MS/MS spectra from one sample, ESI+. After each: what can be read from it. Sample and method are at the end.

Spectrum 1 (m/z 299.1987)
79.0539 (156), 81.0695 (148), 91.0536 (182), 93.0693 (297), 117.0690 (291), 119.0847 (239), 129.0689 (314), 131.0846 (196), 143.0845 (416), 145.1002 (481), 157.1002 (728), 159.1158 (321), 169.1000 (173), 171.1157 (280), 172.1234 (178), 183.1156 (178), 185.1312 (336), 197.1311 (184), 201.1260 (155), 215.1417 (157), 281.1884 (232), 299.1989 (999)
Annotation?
Composition C20H27O2+; not identified further. (p = 1.00). Observed at 8.8 min.
Annotated peaks: 299.1989: C20H27O2+ precursor; 281.1884: C20H25O+; 215.1417: C15H19O+; 201.1260: C14H17O+; 197.1311: C15H17+; 185.1312: C14H17+; 183.1156: C14H15+; 172.1234: C13H16+•; 171.1157: C13H15+; 169.1000: C13H13+; 159.1158: C12H15+; 157.1002: C12H13+; 145.1002: C11H13+; 143.0845: C11H11+; 131.0846: C10H11+; 129.0689: C10H9+; 119.0847: C9H11+; 117.0690: C9H9+; 93.0693: C7H9+; 91.0536: C7H7+; 81.0695: C6H9+; 79.0539: C6H7+

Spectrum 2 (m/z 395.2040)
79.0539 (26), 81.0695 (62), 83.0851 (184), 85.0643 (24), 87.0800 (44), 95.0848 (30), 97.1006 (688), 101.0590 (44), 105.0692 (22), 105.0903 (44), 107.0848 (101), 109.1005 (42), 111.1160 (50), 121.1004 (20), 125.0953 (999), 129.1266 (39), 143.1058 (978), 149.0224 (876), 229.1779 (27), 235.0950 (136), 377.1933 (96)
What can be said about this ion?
Likely formula C21H30O7 ([M+H]+, ion C21H31O7+). (p = 0.96). Observed at 8.9 min.
Annotated peaks: 377.1933: C21H29O6+; 235.0950: C13H15O4+; 149.0224: C8H5O3+; 143.1058: C8H15O2+; 125.0953: C8H13O+; 111.1160: C8H15+; 109.1005: C8H13+; 107.0848: C8H11+; 105.0903: C5H13O2+; 101.0590: C5H9O2+; 97.1006: C7H13+; 87.0800: C5H11O+; 83.0851: C6H11+; 81.0695: C6H9+

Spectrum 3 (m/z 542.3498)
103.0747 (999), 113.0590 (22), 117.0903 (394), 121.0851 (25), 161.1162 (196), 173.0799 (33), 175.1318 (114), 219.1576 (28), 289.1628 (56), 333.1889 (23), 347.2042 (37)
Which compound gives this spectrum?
Likely formula C25H48O11 ([M+NH4]+, ion C25H52NO11+). (p = 0.96). Observed at 8.7 min.
Annotated peaks: 289.1628: C14H25O6+; 175.1318: C9H19O3+; 161.1162: C8H17O3+; 117.0903: C6H13O2+; 103.0747: C5H11O2+

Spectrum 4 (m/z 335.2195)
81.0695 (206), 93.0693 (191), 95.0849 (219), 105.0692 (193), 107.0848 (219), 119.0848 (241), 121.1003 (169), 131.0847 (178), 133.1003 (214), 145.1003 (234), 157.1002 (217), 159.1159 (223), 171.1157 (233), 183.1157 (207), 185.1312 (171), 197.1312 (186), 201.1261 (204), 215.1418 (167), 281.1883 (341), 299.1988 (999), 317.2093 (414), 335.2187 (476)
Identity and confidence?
Composition C20H31O4+; not identified further. (p = 1.00). Observed at 8.8 min.
Annotated peaks: 335.2187: C20H31O4+ precursor; 317.2093: C20H29O3+; 299.1988: C20H27O2+; 281.1883: C20H25O+; 215.1418: C15H19O+; 201.1261: C14H17O+; 185.1312: C14H17+; 183.1157: C14H15+; 171.1157: C13H15+; 159.1159: C12H15+; 157.1002: C12H13+; 145.1003: C11H13+; 133.1003: C10H13+; 131.0847: C10H11+; 121.1003: C9H13+; 119.0848: C9H11+; 107.0848: C8H11+; 105.0692: C8H9+; 95.0849: C7H11+; 93.0693: C7H9+; 81.0695: C6H9+

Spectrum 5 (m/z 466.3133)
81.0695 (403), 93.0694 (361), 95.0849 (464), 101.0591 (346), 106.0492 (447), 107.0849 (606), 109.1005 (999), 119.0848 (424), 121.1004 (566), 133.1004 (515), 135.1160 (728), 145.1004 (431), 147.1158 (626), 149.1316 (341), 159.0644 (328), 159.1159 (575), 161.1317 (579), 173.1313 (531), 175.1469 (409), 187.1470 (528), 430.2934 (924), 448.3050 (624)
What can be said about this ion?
Composition C26H44NO6+; not identified further. (p = 1.00). Observed at 8.8 min.
Annotated peaks: 430.2934: C26H40NO4+; 187.1470: C14H19+; 175.1469: C13H19+; 173.1313: C13H17+; 161.1317: C12H17+; 159.1159: C12H15+; 159.0644: C7H11O4+; 149.1316: C11H17+; 147.1158: C11H15+; 145.1004: C11H13+; 135.1160: C10H15+; 133.1004: C10H13+; 121.1004: C9H13+; 119.0848: C9H11+; 109.1005: C8H13+; 107.0849: C8H11+; 106.0492: C3H8NO3+; 101.0591: C5H9O2+; 95.0849: C7H11+; 93.0694: C7H9+; 81.0695: C6H9+

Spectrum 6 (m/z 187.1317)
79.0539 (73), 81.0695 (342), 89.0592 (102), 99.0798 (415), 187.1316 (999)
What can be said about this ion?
Composition C10H19O3+; not identified further. (p = 0.99). Observed at 8.9 min.
Annotated peaks: 187.1316: C10H19O3+ precursor; 99.0798: C6H11O+; 89.0592: C4H9O2+; 81.0695: C6H9+; 79.0539: C6H7+

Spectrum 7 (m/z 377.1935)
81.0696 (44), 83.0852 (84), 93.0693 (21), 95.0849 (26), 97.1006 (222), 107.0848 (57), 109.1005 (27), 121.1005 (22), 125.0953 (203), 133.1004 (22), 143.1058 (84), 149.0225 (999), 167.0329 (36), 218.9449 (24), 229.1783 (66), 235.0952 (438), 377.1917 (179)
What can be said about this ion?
Composition C21H29O6+; not identified further. (p = 0.93). Observed at 8.9 min.
Annotated peaks: 377.1917: C21H29O6+ precursor; 235.0952: C13H15O4+; 229.1783: C13H25O3+; 149.0225: C8H5O3+; 143.1058: C8H15O2+; 125.0953: C8H13O+; 107.0848: C8H11+; 97.1006: C7H13+; 83.0852: C6H11+; 81.0696: C6H9+

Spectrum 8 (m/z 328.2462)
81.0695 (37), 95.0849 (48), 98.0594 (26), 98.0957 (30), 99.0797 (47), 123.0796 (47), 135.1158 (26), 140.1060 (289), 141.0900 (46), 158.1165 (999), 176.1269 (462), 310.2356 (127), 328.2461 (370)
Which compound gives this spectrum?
Level 2: C18H33NO4 | [M+H]+ | CC(C)CC1NC(=O)CCCCCCCC(C)OC(=O)CC1O. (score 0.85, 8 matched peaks). Observed at 8.6 min.
Annotated peaks: 328.2461: C18H34NO4+ precursor; 310.2356: C18H32NO3+; 176.1269: C8H18NO3+; 158.1165: C8H16NO2+; 140.1060: C8H14NO+; 135.1158: C10H15+; 123.0796: C8H11O+

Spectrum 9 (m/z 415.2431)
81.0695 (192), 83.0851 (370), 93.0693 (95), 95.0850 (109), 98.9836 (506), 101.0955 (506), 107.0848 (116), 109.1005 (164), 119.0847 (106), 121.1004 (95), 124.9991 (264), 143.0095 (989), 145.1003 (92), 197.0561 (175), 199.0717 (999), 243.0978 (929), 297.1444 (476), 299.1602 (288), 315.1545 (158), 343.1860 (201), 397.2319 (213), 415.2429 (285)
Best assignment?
C18H39O8P, [M+H]+: CCCCOCCOP(=O)(OCCOCCCC)OCCOCCC(C)O or an isomer (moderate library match). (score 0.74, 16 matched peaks). Observed at 8.8 min.
Annotated peaks: 415.2429: C18H40O8P+ precursor; 397.2319: C18H38O7P+; 343.1860: C14H32O7P+; 315.1545: C12H28O7P+; 299.1602: C12H28O6P+; 297.1444: C12H26O6P+; 243.0978: C8H20O6P+; 199.0717: C6H16O5P+; 197.0561: C6H14O5P+; 143.0095: C2H8O5P+; 124.9991: C2H6O4P+; 101.0955: C6H13O+; 98.9836: H4O4P+; 83.0851: C6H11+; 81.0695: C6H9+

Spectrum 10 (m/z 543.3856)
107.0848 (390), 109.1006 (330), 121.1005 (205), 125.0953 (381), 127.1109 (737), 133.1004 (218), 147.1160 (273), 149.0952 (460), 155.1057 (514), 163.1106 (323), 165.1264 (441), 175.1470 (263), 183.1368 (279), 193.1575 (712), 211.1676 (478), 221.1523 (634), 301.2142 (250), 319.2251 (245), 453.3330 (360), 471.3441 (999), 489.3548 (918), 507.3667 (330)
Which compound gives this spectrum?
Likely formula C30H54O8 ([M+H]+, ion C30H55O8+). (p = 0.93). Observed at 8.8 min.
Annotated peaks: 489.3548: C30H49O5+; 471.3441: C30H47O4+; 453.3330: C30H45O3+; 221.1523: C14H21O2+; 211.1676: C13H23O2+; 193.1575: C13H21O+; 183.1368: C11H19O2+; 175.1470: C13H19+; 165.1264: C11H17O+; 163.1106: C11H15O+; 155.1057: C9H15O2+; 149.0952: C10H13O+; 147.1160: C11H15+; 133.1004: C10H13+; 127.1109: C8H15O+; 125.0953: C8H13O+; 121.1005: C9H13+; 109.1006: C8H13+; 107.0848: C8H11+

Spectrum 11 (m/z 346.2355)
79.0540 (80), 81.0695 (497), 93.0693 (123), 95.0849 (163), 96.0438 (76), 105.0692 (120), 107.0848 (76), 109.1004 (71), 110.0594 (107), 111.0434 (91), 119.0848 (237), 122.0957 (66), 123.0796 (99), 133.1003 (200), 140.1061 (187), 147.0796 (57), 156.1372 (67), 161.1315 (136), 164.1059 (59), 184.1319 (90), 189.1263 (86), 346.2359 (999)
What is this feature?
Composition C21H32NO3+; not identified further. (p = 1.00). Observed at 8.7 min.
Annotated peaks: 346.2359: C21H32NO3+ precursor; 189.1263: C13H17O+; 184.1319: C10H18NO2+; 164.1059: C10H14NO+; 161.1315: C12H17+; 156.1372: C9H18NO+; 147.0796: C10H11O+; 140.1061: C8H14NO+; 133.1003: C10H13+; 123.0796: C8H11O+; 122.0957: C8H12N+; 119.0848: C9H11+; 111.0434: C6H7O2+; 110.0594: C6H8NO+; 109.1004: C8H13+; 107.0848: C8H11+; 105.0692: C8H9+; 96.0438: C5H6NO+; 95.0849: C7H11+; 93.0693: C7H9+; 81.0695: C6H9+; 79.0540: C6H7+

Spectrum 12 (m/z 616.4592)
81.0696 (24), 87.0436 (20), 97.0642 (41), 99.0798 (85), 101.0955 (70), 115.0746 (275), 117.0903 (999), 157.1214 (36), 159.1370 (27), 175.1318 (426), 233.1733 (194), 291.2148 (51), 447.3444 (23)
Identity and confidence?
[M+NH4]+ of C30H62O11: PPG (10), CC(O)COC(C)COC(C)COC(C)COC(C)COC(C)COC(C)COC(C)COC(C)COC(C)CO, or an isomer much like it. Likely class: Organooxygen compounds. (p = 0.95). Observed at 8.9 min.
Structure candidates for C30H62O11 [M+NH4]+, most likely first: PPG (10), CC(O)COC(C)COC(C)COC(C)COC(C)COC(C)COC(C)COC(C)COC(C)COC(C)CO 48%; CC(O)COC(C)COC(C)COC(C)COC(C)COCC(C)OCC(C)OCC(C)OCC(C)OCC(C)O 10%; something else 42%
Annotated peaks: 291.2148: C15H31O5+; 233.1733: C12H25O4+; 175.1318: C9H19O3+; 117.0903: C6H13O2+; 115.0746: C6H11O2+; 101.0955: C6H13O+; 99.0798: C6H11O+; 97.0642: C6H9O+

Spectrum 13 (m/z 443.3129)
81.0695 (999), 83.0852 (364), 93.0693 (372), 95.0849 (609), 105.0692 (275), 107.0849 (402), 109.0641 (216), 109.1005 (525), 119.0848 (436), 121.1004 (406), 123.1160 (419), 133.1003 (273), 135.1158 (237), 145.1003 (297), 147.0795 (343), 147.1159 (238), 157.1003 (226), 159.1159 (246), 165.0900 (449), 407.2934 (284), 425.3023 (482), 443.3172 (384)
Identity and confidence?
Composition C28H43O4+; not identified further. (p = 1.00). Observed at 8.8 min.
Annotated peaks: 443.3172: C28H43O4+ precursor; 425.3023: C28H41O3+; 165.0900: C10H13O2+; 159.1159: C12H15+; 157.1003: C12H13+; 147.1159: C11H15+; 147.0795: C10H11O+; 145.1003: C11H13+; 135.1158: C10H15+; 133.1003: C10H13+; 123.1160: C9H15+; 121.1004: C9H13+; 119.0848: C9H11+; 109.1005: C8H13+; 109.0641: C7H9O+; 107.0849: C8H11+; 105.0692: C8H9+; 95.0849: C7H11+; 93.0693: C7H9+; 83.0852: C6H11+; 81.0695: C6H9+

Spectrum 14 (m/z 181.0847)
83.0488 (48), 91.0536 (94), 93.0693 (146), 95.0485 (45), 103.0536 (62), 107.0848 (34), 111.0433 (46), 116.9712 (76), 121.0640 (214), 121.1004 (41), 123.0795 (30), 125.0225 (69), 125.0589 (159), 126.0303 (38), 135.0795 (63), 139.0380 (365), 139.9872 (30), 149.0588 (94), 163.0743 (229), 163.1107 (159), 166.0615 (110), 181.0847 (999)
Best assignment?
Likely formula C10H12O3 ([M+H]+, ion C10H13O3+). (p = 0.82). Observed at 8.6 min.
Annotated peaks: 181.0847: C10H13O3+ precursor; 166.0615: C9H10O3+•; 163.0743: C10H11O2+; 149.0588: C9H9O2+; 139.0380: C7H7O3+; 135.0795: C9H11O+; 126.0303: C6H6O3+•; 125.0589: C7H9O2+; 125.0225: C6H5O3+; 123.0795: C8H11O+; 121.0640: C8H9O+; 111.0433: C6H7O2+; 107.0848: C8H11+; 103.0536: C8H7+; 95.0485: C6H7O+; 93.0693: C7H9+; 91.0536: C7H7+; 83.0488: C5H7O+

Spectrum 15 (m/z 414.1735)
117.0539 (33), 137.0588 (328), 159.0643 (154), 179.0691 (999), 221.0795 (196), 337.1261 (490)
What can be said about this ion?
Likely formula C19H24O9 ([M+NH4]+, ion C19H28NO9+). Likely class: Glycerolipids. (p = 0.99). Observed at 8.6 min.
Annotated peaks: 337.1261: C17H21O7+; 221.0795: C12H13O4+; 179.0691: C10H11O3+; 159.0643: C7H11O4+; 137.0588: C8H9O2+

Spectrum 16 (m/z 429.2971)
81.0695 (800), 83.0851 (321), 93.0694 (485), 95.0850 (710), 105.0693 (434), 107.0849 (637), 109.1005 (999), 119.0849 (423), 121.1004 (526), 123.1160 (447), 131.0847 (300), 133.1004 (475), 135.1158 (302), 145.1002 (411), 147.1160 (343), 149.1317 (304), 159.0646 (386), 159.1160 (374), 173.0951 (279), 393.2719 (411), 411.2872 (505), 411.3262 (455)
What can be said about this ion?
Composition C27H41O4+; not identified further. (p = 1.00). Observed at 8.7 min.
Annotated peaks: 411.2872: C27H39O3+; 173.0951: C12H13O+; 159.1160: C12H15+; 159.0646: C7H11O4+; 149.1317: C11H17+; 147.1160: C11H15+; 145.1002: C11H13+; 135.1158: C10H15+; 133.1004: C10H13+; 131.0847: C10H11+; 123.1160: C9H15+; 121.1004: C9H13+; 119.0849: C9H11+; 109.1005: C8H13+; 107.0849: C8H11+; 105.0693: C8H9+; 95.0850: C7H11+; 93.0694: C7H9+; 83.0851: C6H11+; 81.0695: C6H9+

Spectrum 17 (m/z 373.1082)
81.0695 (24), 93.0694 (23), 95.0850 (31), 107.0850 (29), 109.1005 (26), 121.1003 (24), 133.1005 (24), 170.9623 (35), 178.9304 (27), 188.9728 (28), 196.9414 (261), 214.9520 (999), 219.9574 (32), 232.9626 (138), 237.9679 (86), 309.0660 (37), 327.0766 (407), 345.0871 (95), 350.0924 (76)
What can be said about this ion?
Not annotated. Observed at 8.9 min.

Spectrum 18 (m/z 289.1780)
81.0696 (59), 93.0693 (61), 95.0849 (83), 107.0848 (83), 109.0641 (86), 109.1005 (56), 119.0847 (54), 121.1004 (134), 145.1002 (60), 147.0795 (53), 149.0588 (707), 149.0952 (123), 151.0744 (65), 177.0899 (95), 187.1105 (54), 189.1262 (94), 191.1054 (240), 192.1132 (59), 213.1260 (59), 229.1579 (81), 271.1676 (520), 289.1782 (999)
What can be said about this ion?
Likely formula C18H24O3 ([M+H]+, ion C18H25O3+). (p = 0.89). Observed at 8.7 min.
Annotated peaks: 289.1782: C18H25O3+ precursor; 271.1676: C18H23O2+; 229.1579: C16H21O+; 213.1260: C15H17O+; 191.1054: C12H15O2+; 189.1262: C13H17O+; 187.1105: C13H15O+; 177.0899: C11H13O2+; 151.0744: C9H11O2+; 149.0952: C10H13O+; 149.0588: C9H9O2+; 147.0795: C10H11O+; 145.1002: C11H13+; 121.1004: C9H13+; 119.0847: C9H11+; 109.1005: C8H13+; 109.0641: C7H9O+; 107.0848: C8H11+; 95.0849: C7H11+; 93.0693: C7H9+; 81.0696: C6H9+

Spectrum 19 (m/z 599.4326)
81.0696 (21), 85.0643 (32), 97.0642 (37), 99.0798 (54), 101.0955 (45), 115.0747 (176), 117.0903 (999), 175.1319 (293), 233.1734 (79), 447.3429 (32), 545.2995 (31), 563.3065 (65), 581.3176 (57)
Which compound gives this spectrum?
[M+H]+ of C30H62O11: PPG (10), CC(O)COC(C)COC(C)COC(C)COC(C)COC(C)COC(C)COC(C)COC(C)COC(C)CO, or an isomer much like it. Likely class: Organooxygen compounds. (p = 0.95). Observed at 8.7 min.
Structure candidates for C30H62O11 [M+H]+, most likely first: PPG (10), CC(O)COC(C)COC(C)COC(C)COC(C)COC(C)COC(C)COC(C)COC(C)COC(C)CO 50%; CC(O)COC(C)COC(C)COC(C)COC(C)COCC(C)OCC(C)OCC(C)OCC(C)OCC(C)O 9%; something else 41%
Annotated peaks: 233.1734: C12H25O4+; 175.1319: C9H19O3+; 117.0903: C6H13O2+; 115.0747: C6H11O2+; 101.0955: C6H13O+; 99.0798: C6H11O+

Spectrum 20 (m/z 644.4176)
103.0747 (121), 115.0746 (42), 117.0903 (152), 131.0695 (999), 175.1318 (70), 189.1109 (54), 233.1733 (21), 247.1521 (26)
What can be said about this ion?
Likely formula C30H58O13 ([M+NH4]+, ion C30H62NO13+). Likely class: Carboxylic acids and derivatives. (p = 0.98). Observed at 8.8 min.
Annotated peaks: 189.1109: C9H17O4+; 175.1318: C9H19O3+; 131.0695: C6H11O3+; 117.0903: C6H13O2+; 115.0746: C6H11O2+; 103.0747: C5H11O2+

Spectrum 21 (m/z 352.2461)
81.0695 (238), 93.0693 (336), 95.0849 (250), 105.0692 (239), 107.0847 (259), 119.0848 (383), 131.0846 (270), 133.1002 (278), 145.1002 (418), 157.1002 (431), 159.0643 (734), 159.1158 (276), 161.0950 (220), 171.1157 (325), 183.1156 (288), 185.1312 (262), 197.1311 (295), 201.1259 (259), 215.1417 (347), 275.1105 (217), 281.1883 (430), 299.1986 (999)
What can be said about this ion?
Likely formula C20H30O4 ([M+NH4]+, ion C20H34NO4+). (p = 0.99). Observed at 8.9 min.
Annotated peaks: 299.1986: C20H27O2+; 281.1883: C20H25O+; 185.1312: C14H17+; 183.1156: C14H15+; 171.1157: C13H15+; 161.0950: C11H13O+; 159.1158: C12H15+; 159.0643: C7H11O4+; 157.1002: C12H13+; 145.1002: C11H13+; 133.1002: C10H13+; 131.0846: C10H11+; 119.0848: C9H11+; 107.0847: C8H11+; 105.0692: C8H9+; 95.0849: C7H11+; 93.0693: C7H9+; 81.0695: C6H9+

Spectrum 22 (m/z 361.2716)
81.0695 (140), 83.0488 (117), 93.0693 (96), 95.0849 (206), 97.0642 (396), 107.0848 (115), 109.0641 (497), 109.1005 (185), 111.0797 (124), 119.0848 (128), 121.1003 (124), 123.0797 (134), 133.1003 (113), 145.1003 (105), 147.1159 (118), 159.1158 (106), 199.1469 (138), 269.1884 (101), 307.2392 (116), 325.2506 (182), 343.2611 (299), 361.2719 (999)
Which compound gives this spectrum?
Level 3: related to the [M+H]+ ion of 4-pregnen-20alpha-ol-3-one, CC(O)C1CCC2C3CC=C4CC(=O)CCC4(C)C3CCC12C, with +C2H4O (+44.0262 Da). Ion C23H37O3+, neutral C23H36O3. The link is tentative. Observed at 8.6 min.
Annotated peaks: 361.2719: C23H37O3+ precursor; 343.2611: C23H35O2+; 325.2506: C23H33O+; 199.1469: C15H19+; 159.1158: C12H15+; 147.1159: C11H15+; 145.1003: C11H13+; 133.1003: C10H13+; 123.0797: C8H11O+; 121.1003: C9H13+; 119.0848: C9H11+; 109.1005: C8H13+; 109.0641: C7H9O+; 107.0848: C8H11+; 97.0642: C6H9O+; 95.0849: C7H11+; 93.0693: C7H9+

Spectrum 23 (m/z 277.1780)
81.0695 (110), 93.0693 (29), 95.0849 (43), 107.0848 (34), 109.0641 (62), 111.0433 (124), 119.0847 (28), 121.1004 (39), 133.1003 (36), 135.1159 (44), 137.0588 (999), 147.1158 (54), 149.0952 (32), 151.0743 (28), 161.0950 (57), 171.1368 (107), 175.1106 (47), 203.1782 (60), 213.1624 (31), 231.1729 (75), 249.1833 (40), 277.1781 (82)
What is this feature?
Composition C17H25O3+; not identified further. (p = 1.00). Observed at 8.6 min.
Annotated peaks: 277.1781: C17H25O3+ precursor; 249.1833: C16H25O2+; 231.1729: C16H23O+; 203.1782: C15H23+; 175.1106: C12H15O+; 171.1368: C10H19O2+; 161.0950: C11H13O+; 147.1158: C11H15+; 137.0588: C8H9O2+; 135.1159: C10H15+; 111.0433: C6H7O2+; 109.0641: C7H9O+; 95.0849: C7H11+; 81.0695: C6H9+

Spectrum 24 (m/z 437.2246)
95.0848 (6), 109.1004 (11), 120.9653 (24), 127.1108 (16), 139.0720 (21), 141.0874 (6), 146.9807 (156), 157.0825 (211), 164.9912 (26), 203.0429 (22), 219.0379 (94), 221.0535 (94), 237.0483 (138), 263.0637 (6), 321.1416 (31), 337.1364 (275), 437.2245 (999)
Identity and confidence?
Likely formula C18H39O8P ([M+Na]+, ion C18H39NaO8P+). Likely class: Organic phosphoric acids and derivatives. (p = 0.97). Observed at 8.7 min.
Structure candidates for C18H39O8P [M+Na]+, most likely first: bis(2-butoxyethyl) 2-(4-hydroxybutoxy)ethyl phosphate, CCCCOCCOP(=O)(OCCOCCCC)OCCOCCCCO 35%; bis(2-butoxyethyl) 2-(3-hydroxybutoxy)ethyl phosphate, CCCCOCCOP(=O)(OCCOCCCC)OCCOCCC(C)O 25%; bis(2-butoxyethyl) 2-(2-hydroxybutoxy)ethyl phosphate, CCCCOCCOP(=O)(OCCOCCCC)OCCOCC(O)CC (in silico) 4%; something else 36%
Annotated peaks: 437.2245: C18H39NaO8P+ precursor; 337.1364: C12H27NaO7P+; 321.1416: C12H27NaO6P+; 237.0483: C6H15NaO6P+; 221.0535: C6H15NaO5P+; 219.0379: C6H13NaO5P+; 203.0429: C6H13NaO4P+; 164.9912: C2H7NaO5P+; 157.0825: C6H14NaO3+; 146.9807: C2H5NaO4P+; 139.0720: C6H12NaO2+; 127.1108: C8H15O+; 109.1004: C8H13+

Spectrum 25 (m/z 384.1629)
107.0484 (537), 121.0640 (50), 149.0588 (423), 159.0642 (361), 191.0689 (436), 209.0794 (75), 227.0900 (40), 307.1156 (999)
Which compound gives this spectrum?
Likely formula C18H22O8 ([M+NH4]+, ion C18H26NO8+). (p = 0.99). Observed at 8.6 min.
Annotated peaks: 307.1156: C16H19O6+; 227.0900: C11H15O5+; 209.0794: C11H13O4+; 191.0689: C11H11O3+; 159.0642: C7H11O4+; 149.0588: C9H9O2+; 121.0640: C8H9O+; 107.0484: C7H7O+

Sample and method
Source given for the study: environmental samples
Mass spectrometer: Q Exactive
Preparation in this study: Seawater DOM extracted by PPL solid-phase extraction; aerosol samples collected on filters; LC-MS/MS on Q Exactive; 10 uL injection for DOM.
Run details: time: time point A; setting: BEAST 2018 mesocosm experiment; bloom: 2; material: sea spray aerosol
Dataset: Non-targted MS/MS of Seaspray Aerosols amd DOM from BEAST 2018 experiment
